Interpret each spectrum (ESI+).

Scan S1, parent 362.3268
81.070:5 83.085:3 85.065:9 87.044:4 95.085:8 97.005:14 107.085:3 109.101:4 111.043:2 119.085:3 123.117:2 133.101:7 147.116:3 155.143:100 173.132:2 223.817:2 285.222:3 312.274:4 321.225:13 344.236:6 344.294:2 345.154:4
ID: Ion formula C20H44NO4+; adduct and structure open. This ion alone may not settle the call. Observed at 673 s.
Fragment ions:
  m/z 81.070 C6H9+
  m/z 85.065 C5H9O+
  m/z 87.044 C4H7O2+
  m/z 95.085 C7H11+
  m/z 109.101 C8H13+
  m/z 133.101 C10H13+
  m/z 155.143 C10H19O+

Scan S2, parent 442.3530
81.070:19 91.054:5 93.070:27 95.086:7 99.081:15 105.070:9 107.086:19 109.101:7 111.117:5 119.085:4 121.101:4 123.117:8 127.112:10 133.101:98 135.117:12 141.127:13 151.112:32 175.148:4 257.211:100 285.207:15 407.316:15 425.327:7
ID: Likely formula C25H44O5 ([M+NH4]+, ion C25H48NO5+). Observed at 674 s.
Fragment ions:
  m/z 81.070 C6H9+
  m/z 91.054 C7H7+
  m/z 93.070 C7H9+
  m/z 95.086 C7H11+
  m/z 99.081 C6H11O+
  m/z 105.070 C8H9+
  m/z 107.086 C8H11+
  m/z 109.101 C8H13+
  m/z 111.117 C8H15+
  m/z 123.117 C9H15+
  m/z 127.112 C8H15O+
  m/z 133.101 C10H13+
  m/z 135.117 C10H15+
  m/z 141.127 C9H17O+
  m/z 151.112 C10H15O+
  m/z 257.211 C15H29O3+
  m/z 285.207 C16H29O4+
  m/z 407.316 C25H43O4+ loss of H2O + NH3
  m/z 425.327 C25H45O5+ loss of NH3

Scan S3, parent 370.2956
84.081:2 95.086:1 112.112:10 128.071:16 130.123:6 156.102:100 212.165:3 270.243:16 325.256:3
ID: Ion formula C21H40NO4+; adduct and structure open. Observed at 690 s.
Fragment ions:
  m/z 112.112 C7H14N+
  m/z 128.071 C6H10NO2+
  m/z 130.123 C7H16NO+
  m/z 156.102 C8H14NO2+
  m/z 270.243 C16H32NO2+

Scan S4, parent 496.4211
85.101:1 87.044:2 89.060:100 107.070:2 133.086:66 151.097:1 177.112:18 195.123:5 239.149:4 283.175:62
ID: Likely formula C26H54O7 ([M+NH4]+, ion C26H58NO7+). Class: Organooxygen compounds. Observed at 680 s.
Structure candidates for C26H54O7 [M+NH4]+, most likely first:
  3,6,9,12,15,18-Hexaoxadotriacontan-1-ol, CCCCCCCCCCCCCCOCCOCCOCCOCCOCCOCCO, p=0.30
  CCCCCCCCCCCCC(C)OCCOCCOCCOCCOCCOCCO (in silico), p=0.07
  other, p=0.63
Fragment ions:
  m/z 195.123 C8H19O5+
  m/z 239.149 C10H23O6+
  m/z 283.175 C12H27O7+

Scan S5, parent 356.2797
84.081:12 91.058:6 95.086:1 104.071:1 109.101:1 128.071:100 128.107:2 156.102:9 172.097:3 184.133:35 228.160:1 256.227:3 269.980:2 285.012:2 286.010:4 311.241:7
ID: Ion formula C20H38NO4+; adduct and structure open. Observed at 676 s.
Fragment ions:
  m/z 84.081 C5H10N+
  m/z 128.071 C6H10NO2+
  m/z 156.102 C8H14NO2+
  m/z 184.133 C10H18NO2+

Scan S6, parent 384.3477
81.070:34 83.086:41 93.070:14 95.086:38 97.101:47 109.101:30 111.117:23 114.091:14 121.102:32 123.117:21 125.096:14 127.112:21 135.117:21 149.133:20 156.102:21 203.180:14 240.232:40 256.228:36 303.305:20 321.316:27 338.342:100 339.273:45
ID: Likely formula C23H45NO3 ([M+H]+, ion C23H46NO3+). Observed at 691 s.
Fragment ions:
  m/z 81.070 C6H9+
  m/z 83.086 C6H11+
  m/z 93.070 C7H9+
  m/z 95.086 C7H11+
  m/z 97.101 C7H13+
  m/z 109.101 C8H13+
  m/z 111.117 C8H15+
  m/z 114.091 C6H12NO+
  m/z 121.102 C9H13+
  m/z 123.117 C9H15+
  m/z 125.096 C8H13O+
  m/z 127.112 C8H15O+
  m/z 135.117 C10H15+
  m/z 149.133 C11H17+
  m/z 156.102 C8H14NO2+
  m/z 203.180 C15H23+
  m/z 240.232 C15H30NO+
  m/z 256.228 C15H30NO2+
  m/z 303.305 C22H39+ loss of CH7NO3
  m/z 321.316 C22H41O+ loss of CH5NO2
  m/z 338.342 C22H44NO+ loss of CH2O2

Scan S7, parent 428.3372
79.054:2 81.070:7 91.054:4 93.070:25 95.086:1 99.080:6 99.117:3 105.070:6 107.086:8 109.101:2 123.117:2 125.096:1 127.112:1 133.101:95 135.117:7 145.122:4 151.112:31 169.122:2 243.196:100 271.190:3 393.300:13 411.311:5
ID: Likely formula C24H42O5 ([M+NH4]+, ion C24H46NO5+). Observed at 670 s.
Fragment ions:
  m/z 81.070 C6H9+
  m/z 91.054 C7H7+
  m/z 93.070 C7H9+
  m/z 99.080 C6H11O+
  m/z 105.070 C8H9+
  m/z 107.086 C8H11+
  m/z 133.101 C10H13+
  m/z 135.117 C10H15+
  m/z 145.122 C8H17O2+
  m/z 151.112 C10H15O+
  m/z 243.196 C14H27O3+
  m/z 393.300 C24H41O4+ loss of H2O + NH3
  m/z 411.311 C24H43O5+ loss of NH3

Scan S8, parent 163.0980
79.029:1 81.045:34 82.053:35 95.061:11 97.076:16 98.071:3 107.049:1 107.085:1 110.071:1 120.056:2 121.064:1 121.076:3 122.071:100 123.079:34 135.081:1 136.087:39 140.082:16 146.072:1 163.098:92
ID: Ion formula C8H11N4+; adduct and structure open. Observed at 692 s.
Fragment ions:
  m/z 81.045 C4H5N2+ loss of C4H6N2
  m/z 95.061 C5H7N2+ loss of C3H4N2
  m/z 97.076 C5H9N2+ loss of C3H2N2
  m/z 122.071 C6H8N3+ loss of C2H3N
  m/z 123.079 C6H9N3+•
  m/z 136.087 C7H10N3+ loss of HCN
  m/z 163.098 C8H11N4+ (precursor)

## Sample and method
Source given for the study: environmental samples
MS platform: Q Exactive
Study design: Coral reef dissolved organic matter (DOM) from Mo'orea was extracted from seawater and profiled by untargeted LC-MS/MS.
Material: seawater DOM (PPL extract)
Setting: coral reef, Mo'orea
Method: Q Exactive LC-MS/MS, PPL extract
Study: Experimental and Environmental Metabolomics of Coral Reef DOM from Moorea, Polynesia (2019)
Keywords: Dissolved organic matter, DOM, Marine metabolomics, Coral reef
